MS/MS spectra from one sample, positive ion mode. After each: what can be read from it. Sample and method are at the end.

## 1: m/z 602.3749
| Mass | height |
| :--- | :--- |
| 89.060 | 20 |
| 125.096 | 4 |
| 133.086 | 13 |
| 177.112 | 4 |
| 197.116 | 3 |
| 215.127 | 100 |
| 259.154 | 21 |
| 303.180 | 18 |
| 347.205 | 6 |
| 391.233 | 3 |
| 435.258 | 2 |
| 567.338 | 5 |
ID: Ion C27H56NO13+, likely [M+NH4]+ of C27H52O13; structure open. RT 344 s.
Peak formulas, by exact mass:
- 89.060: C4H9O2+
- 133.086: C6H13O3+
- 215.127: C11H19O4+
- 259.154: C13H23O5+
- 303.180: C15H27O6+
- 567.338: C27H51O12+ loss of H2O + NH3
Chance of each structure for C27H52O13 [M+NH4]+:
- O=C(O)CCCCCCCC(=O)OCCOCCOCCOCCOCCOCCOCCOCCOCCO (in silico) 0.15
- O=C(CCCCCCCC(=O)OCCOCCOCCOCCOCCO)OCCOCCOCCOCCO (in silico) 0.07
- something else 0.78

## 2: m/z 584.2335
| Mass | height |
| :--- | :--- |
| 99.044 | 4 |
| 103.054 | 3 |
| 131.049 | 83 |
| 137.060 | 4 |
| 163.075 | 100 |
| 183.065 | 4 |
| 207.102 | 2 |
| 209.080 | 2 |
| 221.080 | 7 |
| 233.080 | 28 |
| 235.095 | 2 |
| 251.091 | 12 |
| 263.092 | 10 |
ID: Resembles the [M+NH4]+ spectrum of 8-Hydroxypinoresinol 4'-glucoside (COc1cc(C2OCC3C(c4ccc(OC5OC(CO)C(O)C(O)C5O)c(OC)c4)OCC23O)ccc1O, m/z 554.2232); the precursor differs by +CH2O. That gives C27H34O13 ([M+NH4]+). The formula is firmer than the structure. RT 279 s.
Peak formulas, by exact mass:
- 103.054: C8H7+
- 131.049: C9H7O+
- 137.060: C8H9O2+
- 163.075: C10H11O2+
- 183.065: C9H11O4+
- 221.080: C12H13O4+
- 233.080: C13H13O4+
- 251.091: C13H15O5+
- 263.092: C14H15O5+

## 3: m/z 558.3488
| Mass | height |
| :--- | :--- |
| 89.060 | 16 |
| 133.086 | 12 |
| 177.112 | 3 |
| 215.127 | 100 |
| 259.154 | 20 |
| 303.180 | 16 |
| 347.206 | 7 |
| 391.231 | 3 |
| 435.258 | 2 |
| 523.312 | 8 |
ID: Ion C25H52NO12+, likely [M+NH4]+ of C25H48O12; structure open. RT 343 s.
Peak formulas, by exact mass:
- 89.060: C4H9O2+
- 133.086: C6H13O3+
- 215.127: C11H19O4+
- 259.154: C13H23O5+
- 303.180: C15H27O6+
- 523.312: C25H47O11+ loss of H2O + NH3
Chance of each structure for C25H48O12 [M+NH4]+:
- O=C(O)CCCCCCCC(=O)OCCOCCOCCOCCOCCOCCOCCOCCO (in silico) 0.13
- O=C(CCCCCCCC(=O)OCCOCCOCCOCCO)OCCOCCOCCOCCO (in silico) 0.09
- something else 0.78

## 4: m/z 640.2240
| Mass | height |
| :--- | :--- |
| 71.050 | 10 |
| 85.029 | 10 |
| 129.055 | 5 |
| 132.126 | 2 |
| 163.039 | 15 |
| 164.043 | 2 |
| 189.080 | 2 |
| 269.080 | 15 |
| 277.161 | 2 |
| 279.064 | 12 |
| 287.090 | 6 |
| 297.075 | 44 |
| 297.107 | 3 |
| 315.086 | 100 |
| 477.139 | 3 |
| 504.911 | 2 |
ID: Ion C29H38NO15+, likely [M+NH4]+ of C29H34O15; structure open. RT 245 s.
Peak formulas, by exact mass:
- 71.050: C4H7O+
- 85.029: C4H5O2+
- 129.055: C6H9O3+
- 163.039: C9H7O3+
- 269.080: C16H13O4+
- 287.090: C16H15O5+
- 297.075: C17H13O5+
- 315.086: C17H15O6+

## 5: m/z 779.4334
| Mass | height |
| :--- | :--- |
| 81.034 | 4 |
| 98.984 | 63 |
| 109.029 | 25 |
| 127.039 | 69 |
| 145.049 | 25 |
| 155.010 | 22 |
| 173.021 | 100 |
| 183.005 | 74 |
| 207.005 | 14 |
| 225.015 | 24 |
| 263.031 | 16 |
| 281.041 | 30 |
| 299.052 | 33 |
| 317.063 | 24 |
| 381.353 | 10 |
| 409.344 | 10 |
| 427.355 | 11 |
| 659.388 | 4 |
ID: No annotation. RT 385 s.

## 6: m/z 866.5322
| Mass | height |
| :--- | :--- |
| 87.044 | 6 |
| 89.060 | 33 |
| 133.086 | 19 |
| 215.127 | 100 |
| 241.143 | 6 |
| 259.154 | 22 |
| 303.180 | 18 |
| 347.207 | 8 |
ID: Ion C39H80NO19+, likely [M+NH4]+ of C39H76O19; structure open. RT 352 s.
Peak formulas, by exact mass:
- 87.044: C4H7O2+
- 89.060: C4H9O2+
- 133.086: C6H13O3+
- 215.127: C11H19O4+
- 241.143: C13H21O4+
- 259.154: C13H23O5+
- 303.180: C15H27O6+
- 347.207: C17H31O7+
Chance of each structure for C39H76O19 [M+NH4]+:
- O=C(O)CCCCCCCC(=O)OCCOCCOCCOCCOCCOCCOCCOCCOCCOCCOCCOCCOCCOCCOCCO (in silico) 0.20
- something else 0.80

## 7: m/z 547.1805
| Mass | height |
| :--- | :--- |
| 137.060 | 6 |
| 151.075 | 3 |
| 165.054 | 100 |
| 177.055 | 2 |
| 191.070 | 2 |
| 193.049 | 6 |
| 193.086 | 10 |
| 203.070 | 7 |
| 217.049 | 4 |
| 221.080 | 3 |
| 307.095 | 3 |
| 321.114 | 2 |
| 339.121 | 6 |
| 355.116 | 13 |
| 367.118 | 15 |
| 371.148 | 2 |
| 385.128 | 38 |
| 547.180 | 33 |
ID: Ion formula C27H31O12+; adduct and structure open. RT 284 s.
Peak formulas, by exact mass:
- 137.060: C8H9O2+
- 165.054: C9H9O3+
- 193.049: C10H9O4+
- 193.086: C11H13O3+
- 203.070: C12H11O3+
- 217.049: C12H9O4+
- 367.118: C21H19O6+ loss of C6H12O6
- 385.128: C21H21O7+ loss of C6H10O5
- 547.180: C27H31O12+ precursor

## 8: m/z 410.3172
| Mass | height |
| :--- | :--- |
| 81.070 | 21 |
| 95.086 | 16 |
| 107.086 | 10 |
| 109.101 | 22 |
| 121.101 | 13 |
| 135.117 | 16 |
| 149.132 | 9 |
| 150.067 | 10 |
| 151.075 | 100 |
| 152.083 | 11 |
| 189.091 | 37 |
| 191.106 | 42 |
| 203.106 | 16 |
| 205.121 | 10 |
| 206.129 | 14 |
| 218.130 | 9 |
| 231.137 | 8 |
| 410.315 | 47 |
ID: Precursor ion composition C28H42O2+; no structure assigned. RT 498 s.
Peak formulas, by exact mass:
- 81.070: C6H9+
- 95.086: C7H11+
- 107.086: C8H11+
- 109.101: C8H13+
- 121.101: C9H13+
- 135.117: C10H15+
- 149.132: C11H17+
- 150.067: C9H10O2+•
- 151.075: C9H11O2+
- 152.083: C9H12O2+•
- 189.091: C12H13O2+
- 191.106: C12H15O2+
- 203.106: C13H15O2+
- 205.121: C13H17O2+
- 206.129: C13H18O2+•
- 231.137: C15H19O2+ loss of C13H23
- 410.315: C28H42O2+ precursor

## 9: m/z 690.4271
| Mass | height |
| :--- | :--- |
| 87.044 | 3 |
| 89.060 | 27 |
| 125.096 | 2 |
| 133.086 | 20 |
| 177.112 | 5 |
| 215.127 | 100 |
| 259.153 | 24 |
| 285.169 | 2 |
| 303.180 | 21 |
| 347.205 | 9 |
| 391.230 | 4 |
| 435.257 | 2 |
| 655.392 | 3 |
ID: Ion C31H64NO15+, likely [M+NH4]+ of C31H60O15; structure open. RT 347 s.
Peak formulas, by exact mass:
- 89.060: C4H9O2+
- 133.086: C6H13O3+
- 177.112: C8H17O4+
- 215.127: C11H19O4+
- 259.153: C13H23O5+
- 303.180: C15H27O6+
- 347.205: C17H31O7+
Chance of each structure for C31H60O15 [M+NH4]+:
- O=C(O)CCCCCCCC(=O)OCCOCCOCCOCCOCCOCCOCCOCCOCCOCCOCCO (in silico) 0.20
- something else 0.80

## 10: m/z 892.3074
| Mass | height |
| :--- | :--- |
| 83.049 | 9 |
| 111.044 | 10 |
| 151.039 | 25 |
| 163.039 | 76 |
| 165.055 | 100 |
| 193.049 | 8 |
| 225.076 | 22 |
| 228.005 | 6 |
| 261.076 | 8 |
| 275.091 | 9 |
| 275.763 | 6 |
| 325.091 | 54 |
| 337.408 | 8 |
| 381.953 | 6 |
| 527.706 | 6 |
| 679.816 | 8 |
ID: Ion C38H54NO23+, likely [M+NH4]+ of C38H50O23; structure open. RT 252 s.
Peak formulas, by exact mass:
- 83.049: C5H7O+
- 111.044: C6H7O2+
- 151.039: C8H7O3+
- 163.039: C9H7O3+
- 165.055: C9H9O3+
- 193.049: C10H9O4+
- 225.076: C11H13O5+
- 261.076: C14H13O5+
- 275.091: C15H15O5+
- 325.091: C15H17O8+

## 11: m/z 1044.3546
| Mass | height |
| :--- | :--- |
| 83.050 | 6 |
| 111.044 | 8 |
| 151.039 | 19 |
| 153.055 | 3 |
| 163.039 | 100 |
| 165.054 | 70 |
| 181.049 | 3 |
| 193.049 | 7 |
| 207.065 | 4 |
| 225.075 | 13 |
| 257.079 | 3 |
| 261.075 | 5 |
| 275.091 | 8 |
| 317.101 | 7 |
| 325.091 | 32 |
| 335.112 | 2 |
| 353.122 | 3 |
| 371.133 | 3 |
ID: Ion C46H62NO26+, likely [M+NH4]+ of C46H58O26; structure open. RT 275 s.
Peak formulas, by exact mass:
- 83.050: C5H7O+
- 111.044: C6H7O2+
- 151.039: C8H7O3+
- 163.039: C9H7O3+
- 165.054: C9H9O3+
- 193.049: C10H9O4+
- 225.075: C11H13O5+
- 261.075: C14H13O5+
- 275.091: C15H15O5+
- 317.101: C17H17O6+
- 325.091: C15H17O8+

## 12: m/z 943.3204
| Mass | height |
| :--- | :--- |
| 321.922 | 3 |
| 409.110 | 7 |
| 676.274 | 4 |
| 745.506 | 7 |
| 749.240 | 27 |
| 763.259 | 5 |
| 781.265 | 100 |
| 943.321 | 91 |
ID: Ion C44H56NaO21+, likely [M+Na]+ of C44H56O21; structure open. This ion alone may not settle the call. RT 338 s.
Peak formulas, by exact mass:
- 409.110: C17H22NaO10+
- 749.240: C37H42NaO15+ loss of C7H14O6
- 763.259: C38H44NaO15+ loss of C6H12O6
- 781.265: C38H46NaO16+ loss of C6H10O5
- 943.321: C44H56NaO21+ precursor

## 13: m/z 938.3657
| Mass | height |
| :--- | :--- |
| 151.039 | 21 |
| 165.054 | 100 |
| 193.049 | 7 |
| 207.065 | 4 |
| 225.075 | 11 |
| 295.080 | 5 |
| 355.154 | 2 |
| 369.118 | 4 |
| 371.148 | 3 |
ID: Ion C44H60NO21+, likely [M+NH4]+ of C44H56O21; structure open. RT 338 s.
Peak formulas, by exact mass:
- 151.039: C8H7O3+
- 165.054: C9H9O3+
- 193.049: C10H9O4+
- 225.075: C11H13O5+
- 295.080: C14H15O7+
- 369.118: C17H21O9+
Chance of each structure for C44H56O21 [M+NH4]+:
- CC=C1C(OC2OC(CO)C(O)C(O)C2O)OC=C(C(=O)OC)C1CC(=O)OCC1OC(Oc2ccc(C3OCC4C(c5ccc(OC)c(OC)c5)OCC34)cc2OC)C(O)C(O)C1O (in silico) 0.22
- something else 0.78

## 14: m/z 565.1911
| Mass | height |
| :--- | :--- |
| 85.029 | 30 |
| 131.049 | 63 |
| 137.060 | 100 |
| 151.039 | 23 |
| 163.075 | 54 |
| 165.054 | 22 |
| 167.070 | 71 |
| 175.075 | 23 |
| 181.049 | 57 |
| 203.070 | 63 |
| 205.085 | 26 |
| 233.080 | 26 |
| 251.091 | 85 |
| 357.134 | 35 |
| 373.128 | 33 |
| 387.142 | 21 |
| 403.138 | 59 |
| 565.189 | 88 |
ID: Ion formula C27H33O13+; adduct and structure open. RT 285 s.
Peak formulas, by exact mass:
- 85.029: C4H5O2+
- 131.049: C9H7O+
- 137.060: C8H9O2+
- 151.039: C8H7O3+
- 163.075: C10H11O2+
- 165.054: C9H9O3+
- 167.070: C9H11O3+
- 175.075: C11H11O2+
- 181.049: C9H9O4+
- 203.070: C12H11O3+
- 233.080: C13H13O4+
- 251.091: C13H15O5+
- 357.134: C20H21O6+
- 373.128: C20H21O7+ loss of C7H12O6
- 403.138: C21H23O8+ loss of C6H10O5
- 565.189: C27H33O13+ precursor

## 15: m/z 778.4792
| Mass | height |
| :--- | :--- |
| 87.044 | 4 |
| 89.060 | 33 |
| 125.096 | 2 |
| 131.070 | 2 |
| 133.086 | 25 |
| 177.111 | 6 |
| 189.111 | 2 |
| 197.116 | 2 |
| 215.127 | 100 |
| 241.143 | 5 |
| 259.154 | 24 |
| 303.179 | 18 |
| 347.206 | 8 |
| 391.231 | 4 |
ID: Ion C35H72NO17+, likely [M+NH4]+ of C35H68O17; structure open. RT 350 s.
Peak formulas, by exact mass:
- 87.044: C4H7O2+
- 89.060: C4H9O2+
- 133.086: C6H13O3+
- 215.127: C11H19O4+
- 241.143: C13H21O4+
- 259.154: C13H23O5+
- 303.179: C15H27O6+
- 347.206: C17H31O7+
Chance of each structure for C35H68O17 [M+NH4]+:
- O=C(O)CCCCCCCC(=O)OCCOCCOCCOCCOCCOCCOCCOCCOCCOCCOCCOCCOCCO (in silico) 0.22
- something else 0.78

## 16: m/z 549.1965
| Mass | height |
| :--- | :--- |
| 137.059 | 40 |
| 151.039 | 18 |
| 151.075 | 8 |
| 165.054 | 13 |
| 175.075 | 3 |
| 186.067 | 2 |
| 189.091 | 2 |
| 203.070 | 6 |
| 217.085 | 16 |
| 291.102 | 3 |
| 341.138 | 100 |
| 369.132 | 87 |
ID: Ion formula C27H33O12+; adduct and structure open. RT 289 s.
Peak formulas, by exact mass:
- 137.059: C8H9O2+
- 151.039: C8H7O3+
- 151.075: C9H11O2+
- 165.054: C9H9O3+
- 203.070: C12H11O3+
- 217.085: C13H13O3+
- 341.138: C20H21O5+
- 369.132: C21H21O6+ loss of C6H12O6

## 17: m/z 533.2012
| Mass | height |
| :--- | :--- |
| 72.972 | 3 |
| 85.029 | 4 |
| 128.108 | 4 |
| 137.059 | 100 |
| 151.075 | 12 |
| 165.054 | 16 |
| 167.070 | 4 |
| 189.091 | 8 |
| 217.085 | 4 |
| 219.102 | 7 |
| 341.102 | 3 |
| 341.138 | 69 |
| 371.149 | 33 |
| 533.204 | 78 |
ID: Ion formula C27H33O11+; adduct and structure open. RT 278 s.
Peak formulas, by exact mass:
- 85.029: C4H5O2+
- 137.059: C8H9O2+
- 151.075: C9H11O2+
- 165.054: C9H9O3+
- 167.070: C9H11O3+
- 189.091: C12H13O2+
- 217.085: C13H13O3+
- 219.102: C13H15O3+
- 341.138: C20H21O5+ loss of C7H12O6
- 371.149: C21H23O6+ loss of C6H10O5
- 533.204: C27H33O11+ precursor

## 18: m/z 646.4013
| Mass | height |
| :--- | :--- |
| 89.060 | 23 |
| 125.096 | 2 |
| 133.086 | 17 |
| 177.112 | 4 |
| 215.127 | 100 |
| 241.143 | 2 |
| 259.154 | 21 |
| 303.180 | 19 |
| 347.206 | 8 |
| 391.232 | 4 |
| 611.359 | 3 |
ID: Ion C29H60NO14+, likely [M+NH4]+ of C29H56O14; structure open. RT 346 s.
Peak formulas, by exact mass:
- 89.060: C4H9O2+
- 133.086: C6H13O3+
- 177.112: C8H17O4+
- 215.127: C11H19O4+
- 259.154: C13H23O5+
- 303.180: C15H27O6+
- 347.206: C17H31O7+
Chance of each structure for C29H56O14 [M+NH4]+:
- O=C(O)CCCCCCCC(=O)OCCOCCOCCOCCOCCOCCOCCOCCOCCOCCO (in silico) 0.16
- something else 0.84

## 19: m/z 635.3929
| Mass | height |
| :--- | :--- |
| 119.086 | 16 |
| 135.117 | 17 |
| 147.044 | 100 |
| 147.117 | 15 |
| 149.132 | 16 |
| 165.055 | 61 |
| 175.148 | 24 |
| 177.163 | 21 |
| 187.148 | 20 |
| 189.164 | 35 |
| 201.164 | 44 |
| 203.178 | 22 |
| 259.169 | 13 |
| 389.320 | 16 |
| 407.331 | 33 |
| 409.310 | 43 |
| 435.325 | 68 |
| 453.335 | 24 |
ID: Ion C39H55O7+, likely [M+H]+ of C39H54O7; structure open. RT 478 s.
Peak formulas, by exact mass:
- 119.086: C9H11+
- 135.117: C10H15+
- 147.044: C9H7O2+
- 147.117: C11H15+
- 149.132: C11H17+
- 165.055: C9H9O3+
- 175.148: C13H19+
- 177.163: C13H21+
- 187.148: C14H19+
- 189.164: C14H21+
- 201.164: C15H21+
- 259.169: C17H23O2+
- 389.320: C29H41+
- 407.331: C29H43O+
- 409.310: C28H41O2+
- 435.325: C30H43O2+
- 453.335: C30H45O3+ loss of C9H10O4

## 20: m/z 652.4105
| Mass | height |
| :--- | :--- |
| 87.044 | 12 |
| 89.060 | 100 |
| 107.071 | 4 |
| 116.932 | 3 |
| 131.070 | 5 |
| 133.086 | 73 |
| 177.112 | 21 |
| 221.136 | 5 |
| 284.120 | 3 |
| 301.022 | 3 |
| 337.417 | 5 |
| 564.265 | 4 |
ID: C28H58O15, [M+NH4]+: HO-PEG14-OH or an isomer (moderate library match). OCCOCCOCCOCCOCCOCCOCCOCCOCCOCCOCCOCCOCCOCCO. RT 263 s.
Peak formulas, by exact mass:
- 87.044: C4H7O2+
- 89.060: C4H9O2+
- 131.070: C6H11O3+
- 133.086: C6H13O3+
- 177.112: C8H17O4+

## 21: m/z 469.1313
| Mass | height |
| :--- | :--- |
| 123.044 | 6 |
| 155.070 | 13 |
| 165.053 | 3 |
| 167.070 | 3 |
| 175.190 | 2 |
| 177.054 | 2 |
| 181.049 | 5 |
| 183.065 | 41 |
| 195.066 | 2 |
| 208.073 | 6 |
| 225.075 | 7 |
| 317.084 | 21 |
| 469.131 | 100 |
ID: Ion C19H26NaO12+, likely [M+Na]+ of C19H26O12; structure open. RT 246 s.
Peak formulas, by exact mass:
- 123.044: C7H7O2+
- 155.070: C8H11O3+
- 165.053: C7H10NaO3+
- 167.070: C9H11O3+
- 181.049: C9H9O4+
- 183.065: C9H11O4+
- 195.066: C10H11O4+
- 208.073: C11H12O4+•
- 225.075: C11H13O5+
- 317.084: C11H18NaO9+ loss of C8H8O3
- 469.131: C19H26NaO12+ precursor

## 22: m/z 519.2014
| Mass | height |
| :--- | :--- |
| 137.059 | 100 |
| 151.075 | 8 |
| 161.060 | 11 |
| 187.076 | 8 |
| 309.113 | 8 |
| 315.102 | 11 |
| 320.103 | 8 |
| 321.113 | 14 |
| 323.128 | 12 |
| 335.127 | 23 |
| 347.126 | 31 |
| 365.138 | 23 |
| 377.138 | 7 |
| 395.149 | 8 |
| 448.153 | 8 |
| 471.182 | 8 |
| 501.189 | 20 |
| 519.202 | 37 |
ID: Ion formula C30H31O8+; adduct and structure open. RT 283 s.
Peak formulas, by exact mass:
- 137.059: C8H9O2+
- 151.075: C9H11O2+
- 161.060: C10H9O2+
- 187.076: C12H11O2+
- 309.113: C19H17O4+
- 315.102: C21H15O3+
- 321.113: C20H17O4+ loss of C10H14O4
- 323.128: C20H19O4+ loss of C10H12O4
- 335.127: C21H19O4+ loss of C9H12O4
- 347.126: C22H19O4+ loss of C8H12O4
- 365.138: C22H21O5+ loss of C8H10O3
- 377.138: C23H21O5+ loss of C7H10O3
- 395.149: C23H23O6+ loss of C7H8O2
- 471.182: C29H27O6+ loss of CH4O2
- 501.189: C30H29O7+ loss of H2O
- 519.202: C30H31O8+ precursor

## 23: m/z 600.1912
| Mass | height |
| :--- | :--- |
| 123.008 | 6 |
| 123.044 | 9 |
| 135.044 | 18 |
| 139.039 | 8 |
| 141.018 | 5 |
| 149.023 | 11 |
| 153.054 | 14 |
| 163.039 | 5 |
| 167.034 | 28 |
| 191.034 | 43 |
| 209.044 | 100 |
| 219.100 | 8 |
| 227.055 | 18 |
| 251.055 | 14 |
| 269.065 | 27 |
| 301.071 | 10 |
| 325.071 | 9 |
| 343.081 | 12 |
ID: Ion C26H34NO15+, likely [M+NH4]+ of C26H30O15; structure open. RT 260 s.
Peak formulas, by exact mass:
- 123.044: C7H7O2+
- 135.044: C8H7O2+
- 139.039: C7H7O3+
- 141.018: C6H5O4+
- 149.023: C8H5O3+
- 153.054: C8H9O3+
- 163.039: C9H7O3+
- 167.034: C8H7O4+
- 191.034: C10H7O4+
- 209.044: C10H9O5+
- 227.055: C10H11O6+
- 251.055: C12H11O6+
- 269.065: C12H13O7+
- 301.071: C16H13O6+
- 325.071: C18H13O6+
- 343.081: C18H15O7+
Chance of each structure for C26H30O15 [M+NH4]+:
- COc1cc(C=CC(=O)OCC=C2C(OC3OC(CO)C(O)C(O)C3O)OC=C(C(=O)O)C2CC(=O)O)ccc1O 0.16
- COC(=O)CC1C(C(=O)O)=COC(OC2OC(CO)C(O)C(O)C2O)C1=CCOC(=O)C=Cc1ccc(O)c(O)c1 0.03
- something else 0.81

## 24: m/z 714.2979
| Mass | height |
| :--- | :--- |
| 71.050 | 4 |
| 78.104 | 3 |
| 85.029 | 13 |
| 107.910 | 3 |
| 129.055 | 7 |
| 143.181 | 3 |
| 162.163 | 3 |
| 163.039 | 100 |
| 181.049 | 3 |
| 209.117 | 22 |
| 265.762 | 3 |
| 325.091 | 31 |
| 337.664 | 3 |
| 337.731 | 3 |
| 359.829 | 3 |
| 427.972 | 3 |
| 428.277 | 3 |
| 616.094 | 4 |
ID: Ion C33H48NO16+, likely [M+NH4]+ of C33H44O16; structure open. RT 333 s.
Peak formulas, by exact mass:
- 71.050: C4H7O+
- 85.029: C4H5O2+
- 129.055: C6H9O3+
- 163.039: C9H7O3+
- 209.117: C12H17O3+
- 325.091: C15H17O8+

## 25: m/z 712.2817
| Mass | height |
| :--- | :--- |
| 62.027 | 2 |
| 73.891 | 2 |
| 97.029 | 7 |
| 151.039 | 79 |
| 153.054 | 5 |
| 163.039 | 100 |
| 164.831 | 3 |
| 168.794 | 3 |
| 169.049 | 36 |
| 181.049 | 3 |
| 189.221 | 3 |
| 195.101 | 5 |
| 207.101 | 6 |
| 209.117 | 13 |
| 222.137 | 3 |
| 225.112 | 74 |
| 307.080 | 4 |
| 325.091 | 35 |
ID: Ion C33H46NO16+, likely [M+NH4]+ of C33H42O16; structure open. RT 330 s.
Peak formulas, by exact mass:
- 97.029: C5H5O2+
- 151.039: C8H7O3+
- 153.054: C8H9O3+
- 163.039: C9H7O3+
- 169.049: C8H9O4+
- 195.101: C11H15O3+
- 207.101: C12H15O3+
- 209.117: C12H17O3+
- 225.112: C12H17O4+
- 325.091: C15H17O8+

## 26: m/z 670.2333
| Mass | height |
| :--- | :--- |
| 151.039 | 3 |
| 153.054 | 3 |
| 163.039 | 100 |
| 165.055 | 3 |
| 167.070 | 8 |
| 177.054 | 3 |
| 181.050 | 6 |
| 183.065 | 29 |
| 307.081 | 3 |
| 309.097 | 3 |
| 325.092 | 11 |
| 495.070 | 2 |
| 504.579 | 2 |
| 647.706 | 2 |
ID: Ion C30H40NO16+, likely [M+NH4]+ of C30H36O16; structure open. RT 272 s.
Peak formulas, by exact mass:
- 163.039: C9H7O3+
- 167.070: C9H11O3+
- 181.050: C9H9O4+
- 183.065: C9H11O4+
- 325.092: C15H17O8+

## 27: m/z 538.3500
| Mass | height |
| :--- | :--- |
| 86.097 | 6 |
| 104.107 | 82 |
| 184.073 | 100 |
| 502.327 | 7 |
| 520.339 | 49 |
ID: [M+H]+ of LPC 18:1;O, C26H52NO8P. RT 433 s.
Peak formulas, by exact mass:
- 86.097: C5H12N+
- 104.107: C5H14NO+
- 184.073: C5H15NO4P+
- 520.339: C26H51NO7P+ loss of H2O

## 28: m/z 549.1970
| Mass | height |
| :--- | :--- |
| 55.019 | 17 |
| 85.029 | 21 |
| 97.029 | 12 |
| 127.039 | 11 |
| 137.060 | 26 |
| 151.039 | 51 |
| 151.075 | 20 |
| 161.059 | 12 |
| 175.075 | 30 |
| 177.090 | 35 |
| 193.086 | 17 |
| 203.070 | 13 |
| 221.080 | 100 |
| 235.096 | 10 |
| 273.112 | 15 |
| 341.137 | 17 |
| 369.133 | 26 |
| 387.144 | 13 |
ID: Ion formula C27H33O12+; adduct and structure open. RT 321 s.
Peak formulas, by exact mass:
- 55.019: C3H3O+
- 85.029: C4H5O2+
- 97.029: C5H5O2+
- 127.039: C6H7O3+
- 137.060: C8H9O2+
- 151.039: C8H7O3+
- 151.075: C9H11O2+
- 161.059: C10H9O2+
- 175.075: C11H11O2+
- 177.090: C11H13O2+
- 193.086: C11H13O3+
- 203.070: C12H11O3+
- 221.080: C12H13O4+
- 235.096: C13H15O4+
- 273.112: C16H17O4+
- 341.137: C20H21O5+
- 369.133: C21H21O6+ loss of C6H12O6
- 387.144: C21H23O7+ loss of C6H10O5

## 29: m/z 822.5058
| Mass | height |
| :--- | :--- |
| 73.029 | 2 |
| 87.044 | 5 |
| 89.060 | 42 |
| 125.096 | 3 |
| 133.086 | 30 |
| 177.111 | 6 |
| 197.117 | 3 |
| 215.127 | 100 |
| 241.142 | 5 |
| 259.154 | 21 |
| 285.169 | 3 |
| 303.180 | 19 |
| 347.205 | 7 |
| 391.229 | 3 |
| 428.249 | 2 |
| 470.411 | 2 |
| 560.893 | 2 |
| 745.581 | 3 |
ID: Ion C37H76NO18+, likely [M+NH4]+ of C37H72O18; structure open. RT 351 s.
Peak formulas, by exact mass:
- 87.044: C4H7O2+
- 89.060: C4H9O2+
- 133.086: C6H13O3+
- 215.127: C11H19O4+
- 259.154: C13H23O5+
- 303.180: C15H27O6+
- 347.205: C17H31O7+
Chance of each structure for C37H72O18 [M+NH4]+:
- O=C(O)CCCCCCCC(=O)OCCOCCOCCOCCOCCOCCOCCOCCOCCOCCOCCOCCOCCOCCO (in silico) 0.17
- something else 0.83

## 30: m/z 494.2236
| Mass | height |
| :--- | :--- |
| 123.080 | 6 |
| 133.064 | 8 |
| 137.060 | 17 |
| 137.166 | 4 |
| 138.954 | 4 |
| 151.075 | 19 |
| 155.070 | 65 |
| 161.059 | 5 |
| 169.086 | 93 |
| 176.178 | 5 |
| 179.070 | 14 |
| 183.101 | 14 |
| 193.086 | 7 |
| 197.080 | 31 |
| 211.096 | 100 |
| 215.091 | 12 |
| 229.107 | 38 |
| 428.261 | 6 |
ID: Ion C21H36NO12+, likely [M+NH4]+ of C21H32O12; structure open. RT 331 s.
Peak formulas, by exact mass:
- 123.080: C8H11O+
- 133.064: C9H9O+
- 137.060: C8H9O2+
- 151.075: C9H11O2+
- 155.070: C8H11O3+
- 161.059: C10H9O2+
- 169.086: C9H13O3+
- 179.070: C10H11O3+
- 183.101: C10H15O3+
- 193.086: C11H13O3+
- 197.080: C10H13O4+
- 211.096: C11H15O4+
- 215.091: C10H15O5+
- 229.107: C11H17O5+

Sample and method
Species: Osmanthus fragrans
Instrument: Orbitrap Fusion
Material: stem
Setting: botanical garden, adult live plants
Project: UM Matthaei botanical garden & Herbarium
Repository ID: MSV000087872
